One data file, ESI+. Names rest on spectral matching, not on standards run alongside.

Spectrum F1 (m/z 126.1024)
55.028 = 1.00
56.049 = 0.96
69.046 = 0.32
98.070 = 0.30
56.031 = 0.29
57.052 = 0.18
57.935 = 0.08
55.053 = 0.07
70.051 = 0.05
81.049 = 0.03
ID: Ion C6H12N3+, likely [M+H]+ of C6H11N3; structure open. Observed at 49 s.
Possible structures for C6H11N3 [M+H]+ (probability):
- 1,2,3,5,6,7-hexahydroimidazo[1,2-a]pyrimidine, C1CN=C2NCCN2C1: 0.10
- 1,4-diazepane-1-carbonitrile, N#CN1CCCNCC1: 0.04
- something else: 0.86

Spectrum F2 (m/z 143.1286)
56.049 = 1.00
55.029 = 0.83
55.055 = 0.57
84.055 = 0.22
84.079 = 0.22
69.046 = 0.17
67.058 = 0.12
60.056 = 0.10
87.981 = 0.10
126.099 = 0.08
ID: Main product ions: 84.055 C3H6N3+, 69.046 C3H5N2+, 56.049 C3H6N+, 55.055 C4H7+, 55.029 C2H3N2+. Composition C6H15N4+; not identified further. Observed at 49 s.

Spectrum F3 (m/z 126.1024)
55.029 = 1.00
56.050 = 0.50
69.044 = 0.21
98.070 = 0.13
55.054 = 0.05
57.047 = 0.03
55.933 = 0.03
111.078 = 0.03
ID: Fragments: 98.070 C4H8N3+, 69.044 C3H5N2+, 56.050 C3H6N+, 55.029 C2H3N2+. Ion C6H12N3+, likely [M+H]+ of C6H11N3; structure open. Observed at 48 s.
Possible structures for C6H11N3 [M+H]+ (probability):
- 1,2,3,5,6,7-hexahydroimidazo[1,2-a]pyrimidine, C1CN=C2NCCN2C1: 0.10
- 1,4-diazepane-1-carbonitrile, N#CN1CCCNCC1: 0.04
- something else: 0.86

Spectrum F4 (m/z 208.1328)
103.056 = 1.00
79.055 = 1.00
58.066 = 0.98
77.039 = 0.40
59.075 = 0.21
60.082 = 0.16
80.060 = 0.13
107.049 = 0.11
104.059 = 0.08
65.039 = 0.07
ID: Diagnostic: 77.039 phenyl. Phenylalanine betaine, C12H17NO2, [M+H]+, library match (level 2). SMILES c1ccccc1CC(C(=O)[O-])[N+](C)(C)C. (Organic acids and derivatives / Carboxylic acids and derivatives). Observed at 37 s.

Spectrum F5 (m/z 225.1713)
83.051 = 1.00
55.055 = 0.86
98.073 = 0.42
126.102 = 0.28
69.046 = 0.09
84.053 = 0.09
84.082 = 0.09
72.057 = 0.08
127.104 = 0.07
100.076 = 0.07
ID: Not annotated. Observed at 51 s.

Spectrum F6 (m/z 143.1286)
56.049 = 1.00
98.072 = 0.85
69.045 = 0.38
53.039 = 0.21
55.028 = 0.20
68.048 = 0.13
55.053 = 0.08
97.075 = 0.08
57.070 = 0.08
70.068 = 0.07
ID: Peaks explained: 98.072 C4H8N3+, 69.045 C3H5N2+, 56.049 C3H6N+. Ion C6H15N4+, likely [M+H]+ of C6H14N4; structure open. Observed at 48 s.
Possible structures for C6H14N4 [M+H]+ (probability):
- NCCCN1CCN=C1N (in silico): 0.10
- N'-(4,5-dihydro-1H-imidazol-2-yl)propane-1,3-diamine, NCCCNC1=NCCN1: 0.04
- 6-(2-aminoethyl)-1,4,5,6-tetrahydropyrimidin-2-amine, NCCC1CCN=C(N)N1 (in silico): 0.03
- something else: 0.83

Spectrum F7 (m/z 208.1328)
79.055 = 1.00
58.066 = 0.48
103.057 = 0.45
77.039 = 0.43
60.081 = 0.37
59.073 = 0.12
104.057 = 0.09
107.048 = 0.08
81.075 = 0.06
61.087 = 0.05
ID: Fragment formulas: 79.055 C6H7+, 77.039 C6H5+, 60.081 C3H10N+, 58.066 C3H8N+. C12H17NO2, seen as [M+H]+. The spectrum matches Phenylalanine betaine, C[N+](C)(C)C(Cc1ccccc1)C(=O)[O-] (MSI level 2). Observed at 37 s.

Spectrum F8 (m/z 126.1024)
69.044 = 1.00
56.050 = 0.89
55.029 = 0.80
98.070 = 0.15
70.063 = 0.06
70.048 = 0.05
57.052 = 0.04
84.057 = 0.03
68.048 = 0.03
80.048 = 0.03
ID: Peaks explained: 69.044 C3H5N2+, 56.050 C3H6N+. Ion C6H12N3+, likely [M+H]+ of C6H11N3; structure open. Observed at 48 s.
Possible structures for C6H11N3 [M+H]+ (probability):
- 1,2,3,5,6,7-hexahydroimidazo[1,2-a]pyrimidine, C1CN=C2NCCN2C1: 0.10
- 1,4-diazepane-1-carbonitrile, N#CN1CCCNCC1: 0.04
- something else: 0.86

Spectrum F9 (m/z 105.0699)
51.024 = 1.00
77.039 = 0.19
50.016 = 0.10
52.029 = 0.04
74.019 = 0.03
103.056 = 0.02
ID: Composition C8H9+; not identified further. Observed at 38 s.

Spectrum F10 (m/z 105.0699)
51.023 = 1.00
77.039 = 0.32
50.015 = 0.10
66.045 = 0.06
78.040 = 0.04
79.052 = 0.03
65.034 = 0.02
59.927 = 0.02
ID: Composition C8H9+; not identified further. Observed at 39 s.

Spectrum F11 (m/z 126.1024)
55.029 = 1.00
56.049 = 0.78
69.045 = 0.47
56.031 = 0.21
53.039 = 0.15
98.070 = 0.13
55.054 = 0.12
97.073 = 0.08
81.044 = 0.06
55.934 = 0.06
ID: Assigned ions: 69.045 C3H5N2+, 56.049 C3H6N+, 55.029 C2H3N2+, 53.039 C4H5+. Ion C6H12N3+, likely [M+H]+ of C6H11N3; structure open. Observed at 48 s.
Possible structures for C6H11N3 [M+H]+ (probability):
- 1,2,3,5,6,7-hexahydroimidazo[1,2-a]pyrimidine, C1CN=C2NCCN2C1: 0.10
- 1,4-diazepane-1-carbonitrile, N#CN1CCCNCC1: 0.04
- something else: 0.86

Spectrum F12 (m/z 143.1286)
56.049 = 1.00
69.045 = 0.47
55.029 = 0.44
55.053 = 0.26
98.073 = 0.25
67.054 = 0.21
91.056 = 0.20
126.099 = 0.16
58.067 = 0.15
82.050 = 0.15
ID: Fragments: 69.045 C3H5N2+, 56.049 C3H6N+, 55.029 C2H3N2+. Ion C6H15N4+, likely [M+H]+ of C6H14N4; structure open. Observed at 49 s.
Possible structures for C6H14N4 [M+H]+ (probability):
- 1,2,3,4,4a,5,6,7,8,8a-decahydropyrazino[2,3-b]pyrazine, C1CNC2NCCNC2N1: 0.10
- preguanitoxin, CN(C)CC1CN=C(N)N1: 0.08
- something else: 0.82

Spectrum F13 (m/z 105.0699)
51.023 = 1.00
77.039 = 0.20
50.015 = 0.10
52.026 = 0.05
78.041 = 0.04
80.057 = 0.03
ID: Peaks explained: 77.039 C6H5+, 51.023 C4H3+. Composition C8H9+; not identified further. Observed at 37 s.

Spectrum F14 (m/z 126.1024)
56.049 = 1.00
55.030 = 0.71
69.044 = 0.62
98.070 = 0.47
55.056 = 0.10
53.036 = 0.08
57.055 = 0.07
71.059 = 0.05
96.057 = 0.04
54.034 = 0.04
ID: Peaks explained: 98.070 C4H8N3+, 69.044 C3H5N2+, 56.049 C3H6N+, 55.056 C4H7+, 55.030 C2H3N2+. Ion C6H12N3+, likely [M+H]+ of C6H11N3; structure open. Observed at 49 s.
Possible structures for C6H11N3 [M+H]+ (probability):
- 1,2,3,5,6,7-hexahydroimidazo[1,2-a]pyrimidine, C1CN=C2NCCN2C1: 0.10
- 1,4-diazepane-1-carbonitrile, N#CN1CCCNCC1: 0.04
- something else: 0.86

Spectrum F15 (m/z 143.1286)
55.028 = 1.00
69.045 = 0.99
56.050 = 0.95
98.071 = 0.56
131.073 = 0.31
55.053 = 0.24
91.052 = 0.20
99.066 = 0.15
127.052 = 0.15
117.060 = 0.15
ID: Assigned ions: 69.045 C3H5N2+, 55.028 C2H3N2+. Ion C6H15N4+, likely [M+H]+ of C6H14N4; structure open. Observed at 50 s.
Possible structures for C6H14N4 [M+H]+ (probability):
- NCCCN1CCN=C1N (in silico): 0.10
- N'-(4,5-dihydro-1H-imidazol-2-yl)propane-1,3-diamine, NCCCNC1=NCCN1: 0.04
- 6-(2-aminoethyl)-1,4,5,6-tetrahydropyrimidin-2-amine, NCCC1CCN=C(N)N1 (in silico): 0.03
- something else: 0.83

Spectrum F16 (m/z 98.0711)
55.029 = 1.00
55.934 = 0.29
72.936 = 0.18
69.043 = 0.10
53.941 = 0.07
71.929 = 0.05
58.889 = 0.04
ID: Ion C4H8N3+, likely [M+H]+ of C4H7N3; structure open. Observed at 38 s.

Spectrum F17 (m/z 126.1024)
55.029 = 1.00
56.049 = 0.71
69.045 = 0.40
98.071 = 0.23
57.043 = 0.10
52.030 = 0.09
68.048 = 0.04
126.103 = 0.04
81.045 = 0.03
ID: Main product ions: 98.071 C4H8N3+, 69.045 C3H5N2+, 56.049 C3H6N+, 55.029 C2H3N2+. Ion C6H12N3+, likely [M+H]+ of C6H11N3; structure open. Observed at 49 s.
Possible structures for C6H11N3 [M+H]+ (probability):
- 1,2,3,5,6,7-hexahydroimidazo[1,2-a]pyrimidine, C1CN=C2NCCN2C1: 0.10
- 1,4-diazepane-1-carbonitrile, N#CN1CCCNCC1: 0.04
- something else: 0.86

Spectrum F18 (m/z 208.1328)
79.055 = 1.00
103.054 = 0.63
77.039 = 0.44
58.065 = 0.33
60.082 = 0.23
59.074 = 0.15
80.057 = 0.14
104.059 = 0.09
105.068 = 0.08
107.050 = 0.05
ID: Characteristic ions: 77.039 phenyl. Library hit: Phenylalanine betaine; C12H17NO2; [M+H]+; C[N+](C)(C)C(Cc1ccccc1)C(=O)[O-]. Observed at 36 s.

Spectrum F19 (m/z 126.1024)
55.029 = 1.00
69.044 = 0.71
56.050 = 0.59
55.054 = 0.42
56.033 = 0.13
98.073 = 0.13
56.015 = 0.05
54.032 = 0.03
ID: Ion C6H12N3+, likely [M+H]+ of C6H11N3; structure open. Observed at 50 s.
Possible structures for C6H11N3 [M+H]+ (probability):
- 1,2,3,5,6,7-hexahydroimidazo[1,2-a]pyrimidine, C1CN=C2NCCN2C1: 0.10
- 1,4-diazepane-1-carbonitrile, N#CN1CCCNCC1: 0.04
- something else: 0.86

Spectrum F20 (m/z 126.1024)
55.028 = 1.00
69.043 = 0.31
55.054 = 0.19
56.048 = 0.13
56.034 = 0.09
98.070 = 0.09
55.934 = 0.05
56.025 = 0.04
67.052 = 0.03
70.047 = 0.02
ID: Ion C6H12N3+, likely [M+H]+ of C6H11N3; structure open. Observed at 50 s.
Possible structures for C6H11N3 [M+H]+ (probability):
- 1,2,3,5,6,7-hexahydroimidazo[1,2-a]pyrimidine, C1CN=C2NCCN2C1: 0.10
- 1,4-diazepane-1-carbonitrile, N#CN1CCCNCC1: 0.04
- something else: 0.86

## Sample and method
Source given for the study: Marine sponges, algae and tunicates
Study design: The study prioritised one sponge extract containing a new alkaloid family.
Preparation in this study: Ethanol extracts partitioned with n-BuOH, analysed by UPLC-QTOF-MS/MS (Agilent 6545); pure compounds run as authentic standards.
Sample: material: marine sponge n-BuOH extract; method: UPLC-QTOF MS/MS, Agilent 6545; extract: n-BuOH partition of EtOH extract
Study: Marine Specimens Lab
